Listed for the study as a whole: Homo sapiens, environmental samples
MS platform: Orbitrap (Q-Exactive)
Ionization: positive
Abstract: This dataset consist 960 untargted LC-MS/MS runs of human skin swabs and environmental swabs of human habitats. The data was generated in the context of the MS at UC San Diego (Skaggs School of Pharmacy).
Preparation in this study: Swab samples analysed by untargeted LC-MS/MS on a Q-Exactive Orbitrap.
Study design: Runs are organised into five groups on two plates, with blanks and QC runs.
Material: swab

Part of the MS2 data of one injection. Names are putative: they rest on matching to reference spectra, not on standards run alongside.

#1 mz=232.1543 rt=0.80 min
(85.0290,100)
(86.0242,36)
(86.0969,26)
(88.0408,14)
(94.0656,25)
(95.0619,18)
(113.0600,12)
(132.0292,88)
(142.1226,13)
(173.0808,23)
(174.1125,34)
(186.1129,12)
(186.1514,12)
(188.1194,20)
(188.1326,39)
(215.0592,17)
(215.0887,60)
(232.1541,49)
The ion is C11H22NO4+.
Peak assignments: 85.0290: C4H5O2+; 86.0242: C3H4NO2+; 86.0969: C5H12N+; 94.0656: C6H8N+; 113.0600: C6H9O2+; 132.0292: C4H6NO4+; 142.1226: C8H16NO+; 173.0808: C8H13O4+; 174.1125: C8H16NO3+; 186.1129: C9H16NO3+; 232.1541: C11H22NO4+ (precursor)

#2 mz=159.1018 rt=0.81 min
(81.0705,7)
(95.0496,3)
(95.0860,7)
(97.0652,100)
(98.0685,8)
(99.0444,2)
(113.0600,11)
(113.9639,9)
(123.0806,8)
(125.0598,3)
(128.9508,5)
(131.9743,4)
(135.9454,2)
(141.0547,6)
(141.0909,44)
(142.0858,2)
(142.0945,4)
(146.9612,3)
C8H15O3+; most likely C8H14O3 as [M+H]+. No structure assigned.
Peak assignments: 81.0705: C6H9+; 95.0860: C7H11+; 97.0652: C6H9O+; 113.0600: C6H9O2+; 123.0806: C8H11O+; 141.0909: C8H13O2+

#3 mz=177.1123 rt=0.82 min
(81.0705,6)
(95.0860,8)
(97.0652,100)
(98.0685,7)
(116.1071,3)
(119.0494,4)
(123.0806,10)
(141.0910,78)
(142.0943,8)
C8H17O4+; most likely C8H16O4 as [M+H]+. No structure assigned.
Ranked candidates for C8H16O4 [M+H]+: CC(O)C1(O)CCC(O)OC1C (in silico): 18%; 2,3-Dihydropyrenophorolic acid, CC(O)CCC(O)CCC(=O)O: 4%; not listed: 78%
Peak assignments: 81.0705: C6H9+; 95.0860: C7H11+; 97.0652: C6H9O+; 123.0806: C8H11O+; 141.0910: C8H13O2+

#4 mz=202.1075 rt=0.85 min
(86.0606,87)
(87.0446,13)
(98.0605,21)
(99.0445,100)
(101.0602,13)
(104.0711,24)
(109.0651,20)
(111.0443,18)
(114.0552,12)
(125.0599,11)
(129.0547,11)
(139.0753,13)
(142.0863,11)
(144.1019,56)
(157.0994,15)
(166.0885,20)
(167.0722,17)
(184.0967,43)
The ion is C9H16NO4+. Possibly formed in the source.
Peak assignments: 86.0606: C4H8NO+; 87.0446: C4H7O2+; 98.0605: C5H8NO+; 99.0445: C5H7O2+; 101.0602: C5H9O2+; 104.0711: C4H10NO2+; 109.0651: C7H9O+; 111.0443: C6H7O2+; 114.0552: C5H8NO2+; 125.0599: C7H9O2+; 129.0547: C6H9O3+; 139.0753: C8H11O2+; 142.0863: C7H12NO2+; 144.1019: C7H14NO2+; 184.0967: C9H14NO3+

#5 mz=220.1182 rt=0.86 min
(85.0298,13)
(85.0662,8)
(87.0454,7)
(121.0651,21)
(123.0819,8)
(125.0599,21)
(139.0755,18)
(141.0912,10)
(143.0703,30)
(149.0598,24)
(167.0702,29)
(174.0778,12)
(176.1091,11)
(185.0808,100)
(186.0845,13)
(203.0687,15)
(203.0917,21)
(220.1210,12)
C9H18NO5+; most likely C9H14O5 as [M+NH4]+. No structure assigned.
Peak assignments: 121.0651: C8H9O+; 125.0599: C7H9O2+; 139.0755: C8H11O2+; 141.0912: C8H13O2+; 143.0703: C7H11O3+; 149.0598: C9H9O2+; 167.0702: C9H11O3+; 185.0808: C9H13O4+; 203.0917: C9H15O5+

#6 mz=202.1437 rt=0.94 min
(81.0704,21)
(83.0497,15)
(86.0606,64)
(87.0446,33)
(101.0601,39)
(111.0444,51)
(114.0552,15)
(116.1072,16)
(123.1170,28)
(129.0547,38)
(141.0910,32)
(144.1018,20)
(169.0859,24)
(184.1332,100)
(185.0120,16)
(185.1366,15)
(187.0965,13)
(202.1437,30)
C10H20NO3+; most likely C10H19NO3 as [M+H]+. No structure assigned.
Peak assignments: 81.0704: C6H9+; 83.0497: C5H7O+; 86.0606: C4H8NO+; 87.0446: C4H7O2+; 101.0601: C5H9O2+; 111.0444: C6H7O2+; 114.0552: C5H8NO2+; 116.1072: C6H14NO+; 123.1170: C9H15+; 129.0547: C6H9O3+; 141.0910: C8H13O2+; 144.1018: C7H14NO2+; 184.1332: C10H18NO2+; 202.1437: C10H20NO3+ (precursor)

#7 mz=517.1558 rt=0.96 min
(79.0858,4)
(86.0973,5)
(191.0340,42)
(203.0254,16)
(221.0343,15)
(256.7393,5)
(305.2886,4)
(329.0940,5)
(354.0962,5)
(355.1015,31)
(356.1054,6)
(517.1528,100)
Unassigned.

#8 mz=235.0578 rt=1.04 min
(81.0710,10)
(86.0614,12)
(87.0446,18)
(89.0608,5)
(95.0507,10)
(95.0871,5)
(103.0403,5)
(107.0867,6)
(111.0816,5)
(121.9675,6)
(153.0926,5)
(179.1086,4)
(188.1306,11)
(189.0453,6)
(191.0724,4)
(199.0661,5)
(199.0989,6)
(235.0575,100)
No confident match or formula.

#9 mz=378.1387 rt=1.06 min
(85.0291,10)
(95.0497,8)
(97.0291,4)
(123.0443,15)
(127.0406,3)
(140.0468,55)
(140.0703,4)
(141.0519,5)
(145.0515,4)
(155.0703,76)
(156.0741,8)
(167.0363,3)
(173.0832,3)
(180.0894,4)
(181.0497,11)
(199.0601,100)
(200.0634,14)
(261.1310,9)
Glucosyringic acid, COc1cc(C(=O)O)cc(OC)c1OC1OC(CO)C(O)C(O)C1O or a close isomer (C15H20O10, [M+NH4]+).
Ranked candidates for C15H20O10 [M+NH4]+: Glucosyringic acid, COc1cc(C(=O)O)cc(OC)c1OC1OC(CO)C(O)C(O)C1O: 40%; Benzoic acid + 1O, 2MeO, O-Hex, COc1cc(C(=O)OC2OC(CO)C(O)C(O)C2O)cc(OC)c1O: 12%; not listed: 48%
Peak assignments: 85.0291: C4H5O2+; 95.0497: C6H7O+; 97.0291: C5H5O2+; 123.0443: C7H7O2+; 140.0468: C7H8O3+•; 155.0703: C8H11O3+; 181.0497: C9H9O4+; 199.0601: C9H11O5+

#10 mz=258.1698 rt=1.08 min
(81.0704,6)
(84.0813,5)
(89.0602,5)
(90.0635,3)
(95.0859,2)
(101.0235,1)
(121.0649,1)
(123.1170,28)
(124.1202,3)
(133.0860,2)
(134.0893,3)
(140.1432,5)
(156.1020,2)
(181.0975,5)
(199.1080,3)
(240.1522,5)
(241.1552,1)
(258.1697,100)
C13H24NO4+; most likely C13H23NO4 as [M+H]+. No structure assigned.
Ranked candidates for C13H23NO4 [M+H]+: 4-oxo-4-(2,2,6,6-tetramethylpiperidin-4-yl)oxybutanoic acid, CC1(C)CC(OC(=O)CCC(=O)O)CC(C)(C)N1: 18%; not listed: 82%
Peak assignments: 81.0704: C6H9+; 84.0813: C5H10N+; 89.0602: C4H9O2+; 95.0859: C7H11+; 101.0235: C4H5O3+; 123.1170: C9H15+; 140.1432: C9H18N+; 156.1020: C8H14NO2+; 258.1697: C13H24NO4+ (precursor)

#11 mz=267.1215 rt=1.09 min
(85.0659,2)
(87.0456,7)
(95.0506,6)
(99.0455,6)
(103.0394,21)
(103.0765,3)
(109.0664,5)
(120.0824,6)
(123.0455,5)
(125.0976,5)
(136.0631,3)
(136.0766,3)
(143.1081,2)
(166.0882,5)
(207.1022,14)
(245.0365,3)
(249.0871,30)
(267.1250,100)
Unknown.

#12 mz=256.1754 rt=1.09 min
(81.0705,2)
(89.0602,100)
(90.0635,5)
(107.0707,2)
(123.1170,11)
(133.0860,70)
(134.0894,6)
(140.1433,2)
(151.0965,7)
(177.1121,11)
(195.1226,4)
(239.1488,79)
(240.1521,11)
[M+NH4]+ of C10H22O6: pentaethylene glycol, OCCOCCOCCOCCOCCO.
Ranked candidates for C10H22O6 [M+NH4]+: pentaethylene glycol, OCCOCCOCCOCCOCCO: 90%; not listed: 10%
Peak assignments: 89.0602: C4H9O2+; 123.1170: C9H15+; 151.0965: C6H15O4+; 177.1121: C8H17O4+; 195.1226: C8H19O5+; 239.1488: C10H23O6+

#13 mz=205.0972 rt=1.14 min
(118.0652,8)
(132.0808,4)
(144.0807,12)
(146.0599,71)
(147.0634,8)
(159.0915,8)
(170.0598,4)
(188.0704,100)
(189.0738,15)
[M+H]+ of Tryptophan (C11H12N2O2); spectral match. c1ccc2c(CC(N)C(=O)O)c[nH]c2c1 The spectrum does not separate it from O=C(O)CNCc1c[nH]c2ccccc12.
Peak assignments: 118.0652: C8H8N+; 132.0808: C9H10N+; 144.0807: C10H10N+; 146.0599: C9H8NO+; 159.0915: C10H11N2+; 170.0598: C11H8NO+; 188.0704: C11H10NO2+

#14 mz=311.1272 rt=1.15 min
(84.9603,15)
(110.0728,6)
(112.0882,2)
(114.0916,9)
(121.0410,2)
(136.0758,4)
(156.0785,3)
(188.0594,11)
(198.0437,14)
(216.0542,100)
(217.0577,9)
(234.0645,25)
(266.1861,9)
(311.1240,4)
No annotation.

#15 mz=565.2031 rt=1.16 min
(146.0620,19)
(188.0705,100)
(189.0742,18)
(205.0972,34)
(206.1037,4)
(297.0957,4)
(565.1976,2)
Unknown.

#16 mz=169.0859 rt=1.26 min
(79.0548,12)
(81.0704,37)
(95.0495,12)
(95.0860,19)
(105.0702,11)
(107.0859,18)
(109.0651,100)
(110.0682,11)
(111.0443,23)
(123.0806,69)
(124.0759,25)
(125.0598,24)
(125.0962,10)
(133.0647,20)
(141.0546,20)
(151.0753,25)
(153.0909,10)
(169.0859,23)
The ion is C9H13O3+.
Peak assignments: 79.0548: C6H7+; 81.0704: C6H9+; 95.0495: C6H7O+; 95.0860: C7H11+; 105.0702: C8H9+; 107.0859: C8H11+; 109.0651: C7H9O+; 111.0443: C6H7O2+; 123.0806: C8H11O+; 125.0598: C7H9O2+; 125.0962: C8H13O+; 133.0647: C9H9O+; 141.0546: C7H9O3+; 151.0753: C9H11O2+; 169.0859: C9H13O3+ (precursor)

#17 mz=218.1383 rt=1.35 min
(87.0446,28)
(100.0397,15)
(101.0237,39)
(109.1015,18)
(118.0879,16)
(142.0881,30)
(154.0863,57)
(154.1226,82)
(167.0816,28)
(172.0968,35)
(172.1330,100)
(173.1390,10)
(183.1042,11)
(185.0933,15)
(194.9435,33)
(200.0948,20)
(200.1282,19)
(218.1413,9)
The ion is C10H20NO4+. Likely class: Carboxylic acids and derivatives.
Peak assignments: 87.0446: C4H7O2+; 100.0397: C4H6NO2+; 101.0237: C4H5O3+; 109.1015: C8H13+; 154.0863: C8H12NO2+; 154.1226: C9H16NO+; 172.0968: C8H14NO3+; 172.1330: C9H18NO2+; 200.1282: C10H18NO3+; 218.1413: C10H20NO4+ (precursor)

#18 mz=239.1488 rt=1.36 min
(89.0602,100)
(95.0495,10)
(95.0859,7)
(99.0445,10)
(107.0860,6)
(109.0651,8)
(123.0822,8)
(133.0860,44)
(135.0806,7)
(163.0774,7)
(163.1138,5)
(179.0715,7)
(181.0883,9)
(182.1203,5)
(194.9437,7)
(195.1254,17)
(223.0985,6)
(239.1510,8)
The ion is C10H23O6+. Possibly formed in the source.
Peak assignments: 89.0602: C4H9O2+; 95.0495: C6H7O+; 95.0859: C7H11+; 99.0445: C5H7O2+; 107.0860: C8H11+; 109.0651: C7H9O+; 135.0806: C9H11O+; 239.1510: C10H23O6+ (precursor)

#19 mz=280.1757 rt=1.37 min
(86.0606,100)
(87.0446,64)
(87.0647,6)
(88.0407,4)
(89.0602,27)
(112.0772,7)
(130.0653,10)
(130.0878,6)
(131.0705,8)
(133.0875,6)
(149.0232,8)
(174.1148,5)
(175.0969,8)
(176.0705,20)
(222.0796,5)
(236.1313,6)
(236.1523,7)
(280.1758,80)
C12H26NO6+; most likely C12H25NO6 as [M+H]+. No structure assigned.
Ranked candidates for C12H25NO6 [M+H]+: NCCCC(=O)OCCOCCOCCOCCO: 36%; CC(=O)NCCOCCOCCOCCOCCO (in silico): 8%; 4-[2-[2-[2-(2-hydroxyethoxy)ethoxy]ethoxy]ethoxy]butanamide, NC(=O)CCCOCCOCCOCCOCCO: 5%; not listed: 51%
Peak assignments: 86.0606: C4H8NO+; 87.0446: C4H7O2+; 89.0602: C4H9O2+; 130.0653: C9H8N+; 131.0705: C6H11O3+; 175.0969: C8H15O4+; 280.1758: C12H26NO6+ (precursor)

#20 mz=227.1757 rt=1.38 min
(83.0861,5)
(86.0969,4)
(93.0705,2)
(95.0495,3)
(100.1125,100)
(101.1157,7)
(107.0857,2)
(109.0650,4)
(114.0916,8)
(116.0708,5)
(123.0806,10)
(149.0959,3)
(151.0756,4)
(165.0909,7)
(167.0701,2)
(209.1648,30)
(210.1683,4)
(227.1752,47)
The ion is C12H23N2O2+.
Peak assignments: 83.0861: C6H11+; 86.0969: C5H12N+; 100.1125: C6H14N+; 109.0650: C7H9O+; 114.0916: C6H12NO+; 116.0708: C5H10NO2+; 123.0806: C8H11O+; 209.1648: C12H21N2O+; 227.1752: C12H23N2O2+ (precursor)

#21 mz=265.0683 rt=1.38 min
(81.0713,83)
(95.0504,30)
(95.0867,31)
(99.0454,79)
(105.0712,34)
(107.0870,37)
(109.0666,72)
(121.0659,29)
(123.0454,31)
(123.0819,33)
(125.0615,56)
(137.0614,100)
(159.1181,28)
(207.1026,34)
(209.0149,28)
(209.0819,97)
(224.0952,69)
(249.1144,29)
Not annotated.

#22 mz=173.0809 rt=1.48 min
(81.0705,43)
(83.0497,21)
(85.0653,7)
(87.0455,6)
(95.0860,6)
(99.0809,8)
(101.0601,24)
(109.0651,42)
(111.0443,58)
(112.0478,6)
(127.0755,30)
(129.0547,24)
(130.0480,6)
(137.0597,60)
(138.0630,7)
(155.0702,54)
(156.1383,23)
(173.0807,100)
The ion is C8H13O4+.
Peak assignments: 81.0705: C6H9+; 83.0497: C5H7O+; 85.0653: C5H9O+; 95.0860: C7H11+; 99.0809: C6H11O+; 101.0601: C5H9O2+; 109.0651: C7H9O+; 111.0443: C6H7O2+; 127.0755: C7H11O2+; 129.0547: C6H9O3+; 137.0597: C8H9O2+; 155.0702: C8H11O3+; 173.0807: C8H13O4+ (precursor)

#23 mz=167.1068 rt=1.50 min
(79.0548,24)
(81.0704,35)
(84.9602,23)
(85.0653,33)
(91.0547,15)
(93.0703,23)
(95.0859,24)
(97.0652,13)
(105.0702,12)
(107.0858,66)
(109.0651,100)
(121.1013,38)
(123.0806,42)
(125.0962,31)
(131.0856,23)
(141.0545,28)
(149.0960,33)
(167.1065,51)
The ion is C10H15O2+.
Peak assignments: 79.0548: C6H7+; 81.0704: C6H9+; 85.0653: C5H9O+; 91.0547: C7H7+; 93.0703: C7H9+; 95.0859: C7H11+; 97.0652: C6H9O+; 105.0702: C8H9+; 107.0858: C8H11+; 109.0651: C7H9O+; 121.1013: C9H13+; 123.0806: C8H11O+; 125.0962: C8H13O+; 131.0856: C10H11+; 149.0960: C10H13O+; 167.1065: C10H15O2+ (precursor)

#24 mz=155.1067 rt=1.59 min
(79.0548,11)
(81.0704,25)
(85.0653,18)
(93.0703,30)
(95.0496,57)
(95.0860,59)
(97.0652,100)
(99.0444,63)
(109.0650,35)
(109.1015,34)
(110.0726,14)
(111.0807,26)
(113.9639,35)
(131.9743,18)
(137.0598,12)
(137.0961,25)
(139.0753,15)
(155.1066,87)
The ion is C9H15O2+.
Peak assignments: 79.0548: C6H7+; 81.0704: C6H9+; 85.0653: C5H9O+; 93.0703: C7H9+; 95.0496: C6H7O+; 95.0860: C7H11+; 97.0652: C6H9O+; 99.0444: C5H7O2+; 109.0650: C7H9O+; 109.1015: C8H13+; 111.0807: C7H11O+; 137.0961: C9H13O+; 139.0753: C8H11O2+; 155.1066: C9H15O2+ (precursor)

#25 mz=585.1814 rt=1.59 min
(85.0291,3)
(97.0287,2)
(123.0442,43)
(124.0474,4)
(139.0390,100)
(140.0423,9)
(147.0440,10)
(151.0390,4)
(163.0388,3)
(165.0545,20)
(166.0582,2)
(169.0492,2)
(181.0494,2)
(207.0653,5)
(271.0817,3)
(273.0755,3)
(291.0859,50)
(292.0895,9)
The ion is C26H33O15+.
Peak assignments: 123.0442: C7H7O2+; 139.0390: C7H7O3+; 147.0440: C9H7O2+; 165.0545: C9H9O3+; 207.0653: C11H11O4+; 291.0859: C15H15O6+

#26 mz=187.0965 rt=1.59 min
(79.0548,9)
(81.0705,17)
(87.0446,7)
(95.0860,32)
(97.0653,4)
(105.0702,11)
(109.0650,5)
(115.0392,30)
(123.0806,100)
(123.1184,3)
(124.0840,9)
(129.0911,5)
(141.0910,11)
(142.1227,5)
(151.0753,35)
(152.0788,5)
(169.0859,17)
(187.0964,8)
The ion is C9H15O4+.
Peak assignments: 79.0548: C6H7+; 81.0705: C6H9+; 87.0446: C4H7O2+; 95.0860: C7H11+; 105.0702: C8H9+; 109.0650: C7H9O+; 115.0392: C5H7O3+; 123.0806: C8H11O+; 129.0911: C7H13O2+; 141.0910: C8H13O2+; 151.0753: C9H11O2+; 169.0859: C9H13O3+; 187.0964: C9H15O4+ (precursor)

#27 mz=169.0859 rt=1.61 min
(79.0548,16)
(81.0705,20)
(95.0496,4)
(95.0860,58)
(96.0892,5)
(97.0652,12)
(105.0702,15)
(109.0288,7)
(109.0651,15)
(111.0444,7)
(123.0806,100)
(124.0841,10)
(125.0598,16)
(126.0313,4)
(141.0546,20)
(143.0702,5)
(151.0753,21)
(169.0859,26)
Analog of Terrein (CCCC1CC(=O)C(=O)C1=O); mass difference +14.0157, +CH2. That gives C9H12O3 ([M+H]+). The link is tentative. Co-elutes with 26, which gives this ion as a fragment: possibly formed in the source.
Peak assignments: 79.0548: C6H7+; 81.0705: C6H9+; 95.0496: C6H7O+; 95.0860: C7H11+; 97.0652: C6H9O+; 105.0702: C8H9+; 109.0288: C6H5O2+; 109.0651: C7H9O+; 111.0444: C6H7O2+; 123.0806: C8H11O+; 125.0598: C7H9O2+; 151.0753: C9H11O2+; 169.0859: C9H13O3+ (precursor)

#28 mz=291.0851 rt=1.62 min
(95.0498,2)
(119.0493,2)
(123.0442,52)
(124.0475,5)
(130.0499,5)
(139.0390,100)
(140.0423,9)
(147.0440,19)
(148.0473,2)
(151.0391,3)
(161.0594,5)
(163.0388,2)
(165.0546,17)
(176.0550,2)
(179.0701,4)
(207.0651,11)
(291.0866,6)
[M+H]+ of epicatechin (C15H14O6); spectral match. Oc1cc(O)c2c(c1)OC(c1ccc(O)c(O)c1)C(O)C2 Could also be 3`,4,4`,5,7-Pentahydroxyflavan (Oc1cc(O)c2c(c1)OC(c1ccc(O)c(O)c1)CC2O). Possibly an in-source product of 25.
Peak assignments: 95.0498: C6H7O+; 119.0493: C8H7O+; 123.0442: C7H7O2+; 139.0390: C7H7O3+; 147.0440: C9H7O2+; 151.0391: C8H7O3+; 161.0594: C10H9O2+; 163.0388: C9H7O3+; 165.0546: C9H9O3+; 179.0701: C10H11O3+; 207.0651: C11H11O4+; 291.0866: C15H15O6+ (precursor)

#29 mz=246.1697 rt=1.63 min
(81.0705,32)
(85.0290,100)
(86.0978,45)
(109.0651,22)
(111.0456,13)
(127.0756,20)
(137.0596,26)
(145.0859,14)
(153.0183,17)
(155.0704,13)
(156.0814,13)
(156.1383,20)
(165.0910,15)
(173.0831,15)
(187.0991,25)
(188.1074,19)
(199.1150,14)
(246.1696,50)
The ion is C12H24NO4+.
Peak assignments: 81.0705: C6H9+; 85.0290: C4H5O2+; 109.0651: C7H9O+; 127.0756: C7H11O2+; 145.0859: C7H13O3+; 156.1383: C9H18NO+; 165.0910: C10H13O2+; 246.1696: C12H24NO4+ (precursor)
